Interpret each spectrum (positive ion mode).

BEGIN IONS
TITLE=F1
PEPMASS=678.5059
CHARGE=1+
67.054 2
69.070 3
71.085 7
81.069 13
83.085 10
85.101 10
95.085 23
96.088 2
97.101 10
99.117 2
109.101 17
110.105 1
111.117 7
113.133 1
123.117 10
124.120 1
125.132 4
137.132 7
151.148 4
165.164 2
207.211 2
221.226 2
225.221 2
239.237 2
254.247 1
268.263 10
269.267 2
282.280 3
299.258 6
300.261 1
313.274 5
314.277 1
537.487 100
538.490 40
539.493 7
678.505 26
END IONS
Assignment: Lipid: PE 31:0 (C36H72NO8P, [M+H]+). Only the total of carbons and double bonds is known. Retention time: 17.2 min.
Annotated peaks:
- m/z 71.085 C5H11+
- m/z 81.069 C6H9+
- m/z 83.085 C6H11+
- m/z 85.101 C6H13+
- m/z 95.085 C7H11+
- m/z 97.101 C7H13+
- m/z 109.101 C8H13+
- m/z 111.117 C8H15+
- m/z 268.263 C17H34NO+
- m/z 299.258 C18H35O3+
- m/z 313.274 C19H37O3+
- m/z 537.487 C34H65O4+ loss of C2H8NO4P
- m/z 678.505 C36H73NO8P+ (precursor)

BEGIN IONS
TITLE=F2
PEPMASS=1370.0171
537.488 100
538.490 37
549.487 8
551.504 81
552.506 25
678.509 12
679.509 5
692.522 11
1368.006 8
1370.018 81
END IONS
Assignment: Not annotated. Retention time: 17.3 min.

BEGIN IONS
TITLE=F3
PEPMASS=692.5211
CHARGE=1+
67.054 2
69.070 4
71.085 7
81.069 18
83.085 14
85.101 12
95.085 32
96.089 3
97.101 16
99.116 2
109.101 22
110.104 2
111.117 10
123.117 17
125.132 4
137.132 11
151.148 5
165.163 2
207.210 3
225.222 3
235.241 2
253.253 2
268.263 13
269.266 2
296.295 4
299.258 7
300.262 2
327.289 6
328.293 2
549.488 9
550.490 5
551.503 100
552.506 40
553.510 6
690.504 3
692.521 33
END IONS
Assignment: Level 3: PE 32:0 | C37H74NO8P | [M+H]+. Retention time: 17.3 min.
Annotated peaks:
- m/z 69.070 C5H9+
- m/z 71.085 C5H11+
- m/z 81.069 C6H9+
- m/z 83.085 C6H11+
- m/z 85.101 C6H13+
- m/z 95.085 C7H11+
- m/z 97.101 C7H13+
- m/z 109.101 C8H13+
- m/z 111.117 C8H15+
- m/z 151.148 C11H19+
- m/z 268.263 C17H34NO+
- m/z 299.258 C18H35O3+
- m/z 327.289 C20H39O3+
- m/z 549.488 C35H65O4+ loss of C2H10NO4P
- m/z 550.490 C31H69NO4P+ loss of C6H6O4
- m/z 551.503 C35H67O4+ loss of C2H8NO4P
- m/z 692.521 C37H75NO8P+ (precursor)

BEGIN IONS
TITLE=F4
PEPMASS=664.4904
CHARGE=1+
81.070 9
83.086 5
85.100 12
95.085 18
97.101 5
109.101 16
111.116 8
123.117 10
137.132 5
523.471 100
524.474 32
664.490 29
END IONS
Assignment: PE 30:0, C35H70NO8P, [M+H]+; phosphatidylethanolamine by its class-specific fragments. Retention time: 17.3 min.
Annotated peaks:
- m/z 81.070 C6H9+
- m/z 83.086 C6H11+
- m/z 85.100 C6H13+
- m/z 95.085 C7H11+
- m/z 97.101 C7H13+
- m/z 109.101 C8H13+
- m/z 111.116 C8H15+
- m/z 523.471 C33H63O4+ loss of C2H8NO4P
- m/z 664.490 C35H71NO8P+ (precursor)

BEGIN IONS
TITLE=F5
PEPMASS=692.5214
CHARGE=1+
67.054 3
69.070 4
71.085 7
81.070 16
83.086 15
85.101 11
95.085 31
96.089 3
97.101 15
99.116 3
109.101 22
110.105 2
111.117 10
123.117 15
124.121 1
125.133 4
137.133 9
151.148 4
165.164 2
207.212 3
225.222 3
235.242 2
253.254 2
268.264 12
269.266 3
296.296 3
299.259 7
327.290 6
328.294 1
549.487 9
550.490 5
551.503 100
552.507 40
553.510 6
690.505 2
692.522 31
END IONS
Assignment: Level 3: PE 32:0 | C37H74NO8P | [M+H]+. Only the total of carbons and double bonds is known. Retention time: 17.3 min.
Annotated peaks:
- m/z 69.070 C5H9+
- m/z 71.085 C5H11+
- m/z 81.070 C6H9+
- m/z 83.086 C6H11+
- m/z 85.101 C6H13+
- m/z 95.085 C7H11+
- m/z 97.101 C7H13+
- m/z 109.101 C8H13+
- m/z 111.117 C8H15+
- m/z 125.133 C9H17+
- m/z 151.148 C11H19+
- m/z 268.264 C17H34NO+
- m/z 299.259 C18H35O3+
- m/z 327.290 C20H39O3+
- m/z 549.487 C35H65O4+ loss of C2H10NO4P
- m/z 551.503 C35H67O4+ loss of C2H8NO4P
- m/z 692.522 C37H75NO8P+ (precursor)

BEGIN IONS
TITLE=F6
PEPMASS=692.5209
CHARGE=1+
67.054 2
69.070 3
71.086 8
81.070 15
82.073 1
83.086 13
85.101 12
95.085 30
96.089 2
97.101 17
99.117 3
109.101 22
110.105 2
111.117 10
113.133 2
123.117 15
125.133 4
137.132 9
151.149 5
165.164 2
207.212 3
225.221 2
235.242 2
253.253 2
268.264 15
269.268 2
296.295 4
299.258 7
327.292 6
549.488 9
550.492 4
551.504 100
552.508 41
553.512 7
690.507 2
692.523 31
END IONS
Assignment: phosphatidylethanolamine; PE 32:0; C37H74NO8P; [M+H]+. Only the total of carbons and double bonds is known. Retention time: 17.3 min.
Annotated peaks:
- m/z 71.086 C5H11+
- m/z 81.070 C6H9+
- m/z 83.086 C6H11+
- m/z 85.101 C6H13+
- m/z 95.085 C7H11+
- m/z 97.101 C7H13+
- m/z 109.101 C8H13+
- m/z 111.117 C8H15+
- m/z 125.133 C9H17+
- m/z 151.149 C11H19+
- m/z 268.264 C17H34NO+
- m/z 299.258 C18H35O3+
- m/z 549.488 C35H65O4+ loss of C2H10NO4P
- m/z 551.504 C35H67O4+ loss of C2H8NO4P
- m/z 692.523 C37H75NO8P+ (precursor)

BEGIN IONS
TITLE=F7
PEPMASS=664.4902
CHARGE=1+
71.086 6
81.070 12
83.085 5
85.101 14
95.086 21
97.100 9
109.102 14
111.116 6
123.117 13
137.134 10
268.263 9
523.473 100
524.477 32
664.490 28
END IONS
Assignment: phosphatidylethanolamine; PE 30:0; C35H70NO8P; [M+H]+. Retention time: 17.3 min.
Annotated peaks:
- m/z 71.086 C5H11+
- m/z 81.070 C6H9+
- m/z 83.085 C6H11+
- m/z 85.101 C6H13+
- m/z 95.086 C7H11+
- m/z 97.100 C7H13+
- m/z 109.102 C8H13+
- m/z 111.116 C8H15+
- m/z 268.263 C17H34NO+
- m/z 523.473 C33H63O4+ loss of C2H8NO4P
- m/z 664.490 C35H71NO8P+ (precursor)

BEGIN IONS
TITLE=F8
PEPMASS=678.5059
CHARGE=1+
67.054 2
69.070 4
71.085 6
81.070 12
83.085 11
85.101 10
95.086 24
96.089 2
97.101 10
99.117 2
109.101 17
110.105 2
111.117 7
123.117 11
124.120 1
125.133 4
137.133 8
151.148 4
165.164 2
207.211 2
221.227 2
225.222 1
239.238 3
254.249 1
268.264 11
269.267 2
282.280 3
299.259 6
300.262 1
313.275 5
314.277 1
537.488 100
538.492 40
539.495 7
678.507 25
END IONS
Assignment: phosphatidylethanolamine; PE 31:0; C36H72NO8P; [M+H]+. Retention time: 17.4 min.
Annotated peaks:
- m/z 71.085 C5H11+
- m/z 81.070 C6H9+
- m/z 83.085 C6H11+
- m/z 85.101 C6H13+
- m/z 95.086 C7H11+
- m/z 97.101 C7H13+
- m/z 109.101 C8H13+
- m/z 111.117 C8H15+
- m/z 268.264 C17H34NO+
- m/z 299.259 C18H35O3+
- m/z 313.275 C19H37O3+
- m/z 537.488 C34H65O4+ loss of C2H8NO4P
- m/z 678.507 C36H73NO8P+ (precursor)

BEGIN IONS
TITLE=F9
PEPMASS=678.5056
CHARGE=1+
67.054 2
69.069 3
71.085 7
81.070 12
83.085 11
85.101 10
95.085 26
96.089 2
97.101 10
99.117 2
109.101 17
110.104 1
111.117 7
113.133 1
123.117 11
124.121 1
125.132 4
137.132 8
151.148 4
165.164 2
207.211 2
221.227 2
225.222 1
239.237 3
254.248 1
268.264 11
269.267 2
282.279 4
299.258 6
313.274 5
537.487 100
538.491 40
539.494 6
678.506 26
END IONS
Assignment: Fragments are those of a phosphatidylethanolamine. Mass fits PE 31:0, C36H72NO8P, as [M+H]+. Only the total of carbons and double bonds is known. Retention time: 17.5 min.
Annotated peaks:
- m/z 71.085 C5H11+
- m/z 81.070 C6H9+
- m/z 83.085 C6H11+
- m/z 85.101 C6H13+
- m/z 95.085 C7H11+
- m/z 97.101 C7H13+
- m/z 109.101 C8H13+
- m/z 111.117 C8H15+
- m/z 268.264 C17H34NO+
- m/z 299.258 C18H35O3+
- m/z 313.274 C19H37O3+
- m/z 537.487 C34H65O4+ loss of C2H8NO4P
- m/z 678.506 C36H73NO8P+ (precursor)

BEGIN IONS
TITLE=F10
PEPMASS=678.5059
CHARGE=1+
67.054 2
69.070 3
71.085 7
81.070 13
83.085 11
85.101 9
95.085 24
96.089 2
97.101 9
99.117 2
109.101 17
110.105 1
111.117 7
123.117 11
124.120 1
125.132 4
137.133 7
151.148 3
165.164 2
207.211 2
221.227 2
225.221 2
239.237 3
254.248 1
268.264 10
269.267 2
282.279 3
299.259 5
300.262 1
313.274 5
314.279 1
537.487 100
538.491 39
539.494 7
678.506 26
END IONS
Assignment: PE 31:0, C36H72NO8P, [M+H]+; phosphatidylethanolamine by its class-specific fragments. Sum composition; the individual chains are not resolved. Retention time: 17.5 min.
Annotated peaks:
- m/z 71.085 C5H11+
- m/z 81.070 C6H9+
- m/z 83.085 C6H11+
- m/z 85.101 C6H13+
- m/z 95.085 C7H11+
- m/z 97.101 C7H13+
- m/z 109.101 C8H13+
- m/z 111.117 C8H15+
- m/z 268.264 C17H34NO+
- m/z 299.259 C18H35O3+
- m/z 313.274 C19H37O3+
- m/z 537.487 C34H65O4+ loss of C2H8NO4P
- m/z 678.506 C36H73NO8P+ (precursor)

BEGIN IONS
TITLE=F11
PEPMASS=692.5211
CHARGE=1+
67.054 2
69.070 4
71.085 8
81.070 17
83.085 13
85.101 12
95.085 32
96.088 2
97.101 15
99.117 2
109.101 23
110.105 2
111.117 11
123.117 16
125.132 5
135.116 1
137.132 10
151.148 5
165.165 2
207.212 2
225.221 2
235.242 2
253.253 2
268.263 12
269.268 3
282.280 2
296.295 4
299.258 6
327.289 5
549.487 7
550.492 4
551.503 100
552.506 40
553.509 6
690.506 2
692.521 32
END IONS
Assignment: PE 32:0, C37H74NO8P, [M+H]+; phosphatidylethanolamine by its class-specific fragments. Sum composition; the individual chains are not resolved. Retention time: 17.5 min.
Annotated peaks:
- m/z 71.085 C5H11+
- m/z 81.070 C6H9+
- m/z 83.085 C6H11+
- m/z 85.101 C6H13+
- m/z 95.085 C7H11+
- m/z 97.101 C7H13+
- m/z 109.101 C8H13+
- m/z 111.117 C8H15+
- m/z 125.132 C9H17+
- m/z 151.148 C11H19+
- m/z 268.263 C17H34NO+
- m/z 299.258 C18H35O3+
- m/z 327.289 C20H39O3+
- m/z 549.487 C35H65O4+ loss of C2H10NO4P
- m/z 550.492 C31H69NO4P+ loss of C6H6O4
- m/z 551.503 C35H67O4+ loss of C2H8NO4P
- m/z 692.521 C37H75NO8P+ (precursor)

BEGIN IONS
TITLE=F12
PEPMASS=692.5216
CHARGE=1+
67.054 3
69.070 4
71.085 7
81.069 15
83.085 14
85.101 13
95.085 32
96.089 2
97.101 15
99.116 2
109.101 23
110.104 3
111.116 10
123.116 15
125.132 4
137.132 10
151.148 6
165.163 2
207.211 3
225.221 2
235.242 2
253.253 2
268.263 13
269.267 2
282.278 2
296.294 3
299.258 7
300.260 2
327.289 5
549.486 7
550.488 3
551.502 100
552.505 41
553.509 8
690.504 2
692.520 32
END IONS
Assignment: Lipid: PE 32:0 (C37H74NO8P, [M+H]+). Retention time: 17.6 min.
Annotated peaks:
- m/z 69.070 C5H9+
- m/z 71.085 C5H11+
- m/z 81.069 C6H9+
- m/z 83.085 C6H11+
- m/z 85.101 C6H13+
- m/z 95.085 C7H11+
- m/z 97.101 C7H13+
- m/z 109.101 C8H13+
- m/z 111.116 C8H15+
- m/z 125.132 C9H17+
- m/z 151.148 C11H19+
- m/z 268.263 C17H34NO+
- m/z 299.258 C18H35O3+
- m/z 327.289 C20H39O3+
- m/z 549.486 C35H65O4+ loss of C2H10NO4P
- m/z 551.502 C35H67O4+ loss of C2H8NO4P
- m/z 692.520 C37H75NO8P+ (precursor)

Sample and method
Instrument: impact
This injection: run type: blank
Title: Burkholderia trimethoprim LB
Tags: Burkholderia, Trimethoprim
Accession: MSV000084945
